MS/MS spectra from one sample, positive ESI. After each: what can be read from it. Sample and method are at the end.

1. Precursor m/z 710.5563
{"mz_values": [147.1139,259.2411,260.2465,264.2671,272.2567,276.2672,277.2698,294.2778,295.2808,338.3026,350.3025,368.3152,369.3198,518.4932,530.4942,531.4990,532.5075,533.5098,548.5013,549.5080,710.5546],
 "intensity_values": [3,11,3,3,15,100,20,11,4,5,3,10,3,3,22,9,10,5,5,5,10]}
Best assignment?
Ion formula C41H76NO8+; adduct and structure open. (p = 0.99). RT 609 s.
Peaks:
m/z 259.2411 C19H31+
m/z 272.2567 C16H34NO2+
m/z 276.2672 C19H34N+
m/z 294.2778 C19H36NO+
m/z 338.3026 C21H40NO2+
m/z 368.3152 C22H42NO3+
m/z 530.4942 C35H64NO2+
m/z 532.5075 C35H66NO2+
m/z 533.5098 C39H65+
m/z 548.5013 C35H66NO3+
m/z 710.5546 precursor

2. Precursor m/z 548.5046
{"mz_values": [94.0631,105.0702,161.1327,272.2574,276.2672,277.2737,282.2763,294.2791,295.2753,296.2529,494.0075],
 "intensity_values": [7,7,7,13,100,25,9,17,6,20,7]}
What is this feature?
Ion formula C35H66NO3+; adduct and structure open. Class: Sphingolipids. (p = 0.99). RT 609 s.
Peaks:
m/z 94.0631 C6H8N+
m/z 105.0702 C8H9+
m/z 161.1327 C12H17+
m/z 272.2574 C16H34NO2+
m/z 276.2672 C19H34N+
m/z 282.2763 C18H36NO+
m/z 294.2791 C19H36NO+

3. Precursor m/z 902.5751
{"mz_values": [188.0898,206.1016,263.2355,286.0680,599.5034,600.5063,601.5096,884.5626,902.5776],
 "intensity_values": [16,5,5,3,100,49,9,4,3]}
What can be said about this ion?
C47H85NO13P+; most likely C47H84NO13P as [M+H]+. No structure assigned. (p = 0.98). RT 610 s.
Structure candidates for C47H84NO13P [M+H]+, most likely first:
22% CCCCCC=CCC=CCCCCCCCC(=O)OCC(COP(=O)(O)OCCNCC1(O)OCC(O)C(O)C1O)OC(=O)CCCCCCCC=CCC=CCCCCC (in silico)
78% other
Peaks:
m/z 188.0898 C8H14NO4+
m/z 206.1016 C8H16NO5+
m/z 263.2355 C18H31O+
m/z 599.5034 C39H67O4+
m/z 902.5776 precursor

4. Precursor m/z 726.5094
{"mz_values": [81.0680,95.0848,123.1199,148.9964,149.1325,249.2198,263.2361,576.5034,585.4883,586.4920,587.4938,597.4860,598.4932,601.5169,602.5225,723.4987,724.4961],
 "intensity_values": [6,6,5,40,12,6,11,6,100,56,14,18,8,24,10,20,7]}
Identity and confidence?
C40H73NO8P+; most likely C40H72NO8P as [M+H]+. No structure assigned. (p = 0.97). RT 629 s.
Peaks:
m/z 81.0680 C6H9+
m/z 95.0848 C7H11+
m/z 149.1325 C11H17+
m/z 249.2198 C17H29O+
m/z 263.2361 C18H31O+
m/z 585.4883 C38H65O4+
m/z 586.4920 C34H69NO4P+
m/z 601.5169 C39H69O4+

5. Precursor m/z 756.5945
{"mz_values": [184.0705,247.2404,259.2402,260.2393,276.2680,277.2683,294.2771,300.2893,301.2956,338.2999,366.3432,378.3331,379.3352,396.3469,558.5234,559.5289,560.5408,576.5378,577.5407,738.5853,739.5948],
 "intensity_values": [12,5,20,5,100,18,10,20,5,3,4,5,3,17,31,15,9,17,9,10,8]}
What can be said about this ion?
C43H82NO9+; most likely C43H81NO9 as [M+H]+. No structure assigned. Class: Sphingolipids. (p = 0.99). RT 641 s.
Peaks:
m/z 247.2404 C18H31+
m/z 259.2402 C19H31+
m/z 276.2680 C19H34N+
m/z 294.2771 C19H36NO+
m/z 300.2893 C18H38NO2+
m/z 378.3331 C24H44NO2+
m/z 396.3469 C24H46NO3+
m/z 558.5234 C37H68NO2+
m/z 560.5408 C37H70NO2+
m/z 576.5378 C37H70NO3+
m/z 738.5853 C43H80NO8+ (H2O lost)

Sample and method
Source given for the study: food metagenome
Mass spectrometer: maXis
Material: food
Method: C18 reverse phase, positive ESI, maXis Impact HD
Extract: ethanol-water
Dataset: GFOP - Food - Plate1-26;28
Keywords: Food, Global FoodOmics, GFOP, Beverage
